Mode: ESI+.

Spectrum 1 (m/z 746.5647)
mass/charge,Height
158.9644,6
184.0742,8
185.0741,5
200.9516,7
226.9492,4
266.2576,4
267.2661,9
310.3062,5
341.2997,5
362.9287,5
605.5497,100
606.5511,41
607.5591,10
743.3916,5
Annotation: Ion formula C41H81NO8P+; adduct and structure open. Likely class: Glycerophospholipids. Observed at 2298 s.
Peak formulas, by exact mass: 605.5497 C39H73O4+; 267.2661 C18H35O+

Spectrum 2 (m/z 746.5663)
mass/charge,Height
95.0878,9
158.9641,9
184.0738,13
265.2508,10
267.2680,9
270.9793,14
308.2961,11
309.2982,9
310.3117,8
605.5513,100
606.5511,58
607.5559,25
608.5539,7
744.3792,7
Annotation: Ion formula C41H81NO8P+; adduct and structure open. Observed at 2300 s.
Peak formulas, by exact mass: 605.5513 C39H73O4+; 310.3117 C20H40NO+; 308.2961 C20H38NO+; 267.2680 C18H35O+; 265.2508 C18H33O+; 184.0738 C5H15NO4P+

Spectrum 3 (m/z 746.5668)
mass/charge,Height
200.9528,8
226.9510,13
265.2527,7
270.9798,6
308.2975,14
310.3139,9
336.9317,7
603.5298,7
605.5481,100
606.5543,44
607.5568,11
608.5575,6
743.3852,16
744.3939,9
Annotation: Lipid PE 36:1 (C41H80NO8P, [M+H]+); chains and positions are not fixed. Observed at 2301 s.
Peak formulas, by exact mass: 605.5481 C39H73O4+; 308.2975 C20H38NO+; 265.2527 C18H33O+

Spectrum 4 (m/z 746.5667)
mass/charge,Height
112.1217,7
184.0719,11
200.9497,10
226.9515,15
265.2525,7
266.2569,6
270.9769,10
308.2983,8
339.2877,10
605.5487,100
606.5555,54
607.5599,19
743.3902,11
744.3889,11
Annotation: Ion formula C41H81NO8P+; adduct and structure open. Observed at 2304 s.
Peak formulas, by exact mass: 606.5555 C35H77NO4P+; 605.5487 C39H73O4+; 339.2877 C21H39O3+; 265.2525 C18H33O+; 184.0719 C5H15NO4P+

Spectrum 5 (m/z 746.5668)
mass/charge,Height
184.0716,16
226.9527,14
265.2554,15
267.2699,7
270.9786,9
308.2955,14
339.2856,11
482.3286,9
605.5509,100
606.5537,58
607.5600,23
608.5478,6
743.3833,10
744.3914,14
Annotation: Ion formula C41H81NO8P+; adduct and structure open. Observed at 2306 s.
Peak formulas, by exact mass: 606.5537 C35H77NO4P+; 605.5509 C39H73O4+; 482.3286 C23H49NO7P+; 308.2955 C20H38NO+; 267.2699 C18H35O+; 265.2554 C18H33O+; 184.0716 C5H15NO4P+

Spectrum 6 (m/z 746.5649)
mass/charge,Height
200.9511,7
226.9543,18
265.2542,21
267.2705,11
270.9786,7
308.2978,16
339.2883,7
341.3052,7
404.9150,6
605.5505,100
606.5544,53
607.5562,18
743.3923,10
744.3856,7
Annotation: Lipid PE 36:1 (C41H80NO8P, [M+H]+); chains and positions are not fixed. Observed at 2307 s.
Peak formulas, by exact mass: 606.5544 C35H77NO4P+; 605.5505 C39H73O4+; 341.3052 C21H41O3+; 339.2883 C21H39O3+; 308.2978 C20H38NO+; 267.2705 C18H35O+; 265.2542 C18H33O+

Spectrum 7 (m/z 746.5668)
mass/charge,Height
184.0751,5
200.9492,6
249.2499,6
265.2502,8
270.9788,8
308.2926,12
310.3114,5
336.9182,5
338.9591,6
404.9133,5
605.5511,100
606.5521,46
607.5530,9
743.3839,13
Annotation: Lipid PE 36:1 (C41H80NO8P, [M+H]+); chains and positions are not fixed. Observed at 2309 s.
Peak formulas, by exact mass: 605.5511 C39H73O4+; 310.3114 C20H40NO+; 308.2926 C20H38NO+; 265.2502 C18H33O+

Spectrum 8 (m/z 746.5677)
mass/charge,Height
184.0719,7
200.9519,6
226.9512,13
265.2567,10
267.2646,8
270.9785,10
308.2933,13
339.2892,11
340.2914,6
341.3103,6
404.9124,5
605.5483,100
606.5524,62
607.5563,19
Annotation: Ion formula C41H81NO8P+; adduct and structure open. Observed at 2310 s.
Peak formulas, by exact mass: 605.5483 C39H73O4+; 339.2892 C21H39O3+; 308.2933 C20H38NO+; 184.0719 C5H15NO4P+

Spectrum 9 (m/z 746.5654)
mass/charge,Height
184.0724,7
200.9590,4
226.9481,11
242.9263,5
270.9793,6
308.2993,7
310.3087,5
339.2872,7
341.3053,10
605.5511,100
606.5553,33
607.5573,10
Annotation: Ion formula C41H81NO8P+; adduct and structure open. Likely class: Glycerophospholipids. Observed at 2312 s.
Peak formulas, by exact mass: 605.5511 C39H73O4+; 341.3053 C21H41O3+; 339.2872 C21H39O3+; 310.3087 C20H40NO+; 184.0724 C5H15NO4P+

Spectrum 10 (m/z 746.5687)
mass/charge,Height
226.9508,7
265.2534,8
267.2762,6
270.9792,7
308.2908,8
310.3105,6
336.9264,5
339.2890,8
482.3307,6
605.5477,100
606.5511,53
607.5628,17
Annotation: Ion formula C41H81NO8P+; adduct and structure open. Observed at 2316 s.
Peak formulas, by exact mass: 605.5477 C39H73O4+; 339.2890 C21H39O3+; 310.3105 C20H40NO+; 265.2534 C18H33O+

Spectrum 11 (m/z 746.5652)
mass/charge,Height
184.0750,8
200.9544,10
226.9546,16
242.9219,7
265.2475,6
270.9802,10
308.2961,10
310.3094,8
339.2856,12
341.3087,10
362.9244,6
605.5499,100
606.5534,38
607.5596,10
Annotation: Ion formula C41H81NO8P+; adduct and structure open. Observed at 2317 s.
Peak formulas, by exact mass: 605.5499 C39H73O4+; 310.3094 C20H40NO+; 308.2961 C20H38NO+

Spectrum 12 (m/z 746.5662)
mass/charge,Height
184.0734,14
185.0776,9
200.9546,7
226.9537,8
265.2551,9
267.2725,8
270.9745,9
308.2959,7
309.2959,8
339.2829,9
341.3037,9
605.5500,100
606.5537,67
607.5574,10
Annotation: Ion formula C41H81NO8P+; adduct and structure open. Observed at 2319 s.
Peak formulas, by exact mass: 606.5537 C35H77NO4P+; 605.5500 C39H73O4+; 341.3037 C21H41O3+; 308.2959 C20H38NO+; 265.2551 C18H33O+; 184.0734 C5H15NO4P+

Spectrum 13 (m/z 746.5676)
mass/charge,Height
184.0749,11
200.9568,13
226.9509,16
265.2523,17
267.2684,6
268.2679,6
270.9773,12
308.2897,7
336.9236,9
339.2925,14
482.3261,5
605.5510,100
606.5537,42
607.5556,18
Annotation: Ion formula C41H81NO8P+; adduct and structure open. Observed at 2323 s.
Peak formulas, by exact mass: 605.5510 C39H73O4+; 482.3261 C23H49NO7P+; 267.2684 C18H35O+; 265.2523 C18H33O+

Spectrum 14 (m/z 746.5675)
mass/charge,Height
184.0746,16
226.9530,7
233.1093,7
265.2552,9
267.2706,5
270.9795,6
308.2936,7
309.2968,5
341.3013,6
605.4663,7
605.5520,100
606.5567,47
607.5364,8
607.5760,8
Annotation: Ion formula C41H81NO8P+; adduct and structure open. Observed at 2327 s.
Peak formulas, by exact mass: 605.5520 C39H73O4+; 308.2936 C20H38NO+; 267.2706 C18H35O+; 265.2552 C18H33O+

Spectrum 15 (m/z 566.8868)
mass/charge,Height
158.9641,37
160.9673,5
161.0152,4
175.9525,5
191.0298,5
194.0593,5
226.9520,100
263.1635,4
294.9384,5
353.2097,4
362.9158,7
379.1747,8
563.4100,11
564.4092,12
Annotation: No annotation. Observed at 2333 s.

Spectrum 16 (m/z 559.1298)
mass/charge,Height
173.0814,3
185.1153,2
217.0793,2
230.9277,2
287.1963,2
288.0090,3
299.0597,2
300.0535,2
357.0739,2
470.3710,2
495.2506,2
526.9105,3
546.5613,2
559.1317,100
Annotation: Unassigned. Observed at 2527 s.

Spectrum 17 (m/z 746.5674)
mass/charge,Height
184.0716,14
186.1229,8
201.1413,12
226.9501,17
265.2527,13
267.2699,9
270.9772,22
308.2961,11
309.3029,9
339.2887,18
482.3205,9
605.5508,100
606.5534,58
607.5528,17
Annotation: Ion formula C41H81NO8P+; adduct and structure open. Observed at 3051 s.
Peak formulas, by exact mass: 606.5534 C35H77NO4P+; 605.5508 C39H73O4+; 482.3205 C23H49NO7P+; 339.2887 C21H39O3+; 308.2961 C20H38NO+; 267.2699 C18H35O+; 265.2527 C18H33O+; 184.0716 C5H15NO4P+

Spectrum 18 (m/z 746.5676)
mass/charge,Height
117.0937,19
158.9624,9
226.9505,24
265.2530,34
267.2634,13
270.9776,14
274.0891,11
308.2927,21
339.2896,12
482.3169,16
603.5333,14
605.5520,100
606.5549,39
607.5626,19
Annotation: Ion formula C41H81NO8P+; adduct and structure open. Observed at 3054 s.
Peak formulas, by exact mass: 605.5520 C39H73O4+; 603.5333 C39H71O4+; 339.2896 C21H39O3+; 308.2927 C20H38NO+; 265.2530 C18H33O+

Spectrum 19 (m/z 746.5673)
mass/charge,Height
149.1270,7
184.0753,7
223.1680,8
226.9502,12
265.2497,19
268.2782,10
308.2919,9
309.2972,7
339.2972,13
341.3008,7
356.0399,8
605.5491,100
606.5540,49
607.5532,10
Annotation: Ion formula C41H81NO8P+; adduct and structure open. Observed at 3058 s.
Peak formulas, by exact mass: 605.5491 C39H73O4+; 308.2919 C20H38NO+; 223.1680 C14H23O2+; 184.0753 C12H10NO+

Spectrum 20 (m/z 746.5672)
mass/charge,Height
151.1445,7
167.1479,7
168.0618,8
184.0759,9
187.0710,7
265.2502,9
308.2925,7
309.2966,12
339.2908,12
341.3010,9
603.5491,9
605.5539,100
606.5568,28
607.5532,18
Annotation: Ion formula C41H81NO8P+; adduct and structure open. Observed at 3065 s.
Peak formulas, by exact mass: 605.5539 C39H73O4+; 603.5491 C36H76O4P+; 339.2908 C21H39O3+; 308.2925 C20H38NO+; 265.2502 C18H33O+; 184.0759 C12H10NO+

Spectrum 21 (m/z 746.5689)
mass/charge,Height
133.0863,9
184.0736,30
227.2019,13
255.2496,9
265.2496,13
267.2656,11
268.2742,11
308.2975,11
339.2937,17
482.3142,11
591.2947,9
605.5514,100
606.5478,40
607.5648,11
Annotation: Ion formula C41H81NO8P+; adduct and structure open. Observed at 3071 s.
Peak formulas, by exact mass: 607.5648 C39H75O4+; 606.5478 C38H72NO4+; 605.5514 C39H73O4+; 308.2975 C20H38NO+; 227.2019 C14H27O2+; 184.0736 C5H15NO4P+

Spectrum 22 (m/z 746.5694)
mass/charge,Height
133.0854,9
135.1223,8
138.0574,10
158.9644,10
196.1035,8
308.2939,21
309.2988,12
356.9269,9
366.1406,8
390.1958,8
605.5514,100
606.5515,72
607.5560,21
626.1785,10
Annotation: Ion formula C41H81NO8P+; adduct and structure open. Observed at 3078 s.
Peak formulas, by exact mass: 605.5514 C39H73O4+; 308.2939 C20H38NO+

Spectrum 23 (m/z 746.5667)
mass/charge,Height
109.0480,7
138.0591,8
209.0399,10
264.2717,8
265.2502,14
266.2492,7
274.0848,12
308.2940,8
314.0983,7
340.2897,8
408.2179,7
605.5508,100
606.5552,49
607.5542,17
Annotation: Lipid PE 36:1 (C41H80NO8P, [M+H]+); chains and positions are not fixed. Observed at 3081 s.
Peak formulas, by exact mass: 605.5508 C39H73O4+; 308.2940 C20H38NO+; 266.2492 C17H32NO+; 265.2502 C18H33O+

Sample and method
Organism or sample type: Pseudomonas aeruginosa
Acquired on: maXis
Preparation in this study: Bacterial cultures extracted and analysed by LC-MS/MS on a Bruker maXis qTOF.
Strain: PAO1 phzF2 transposon mutant
Genotype: phzF2 transposon insertion mutant
Title: Paeruginosa PAO1 - PhzF2 metabolomics
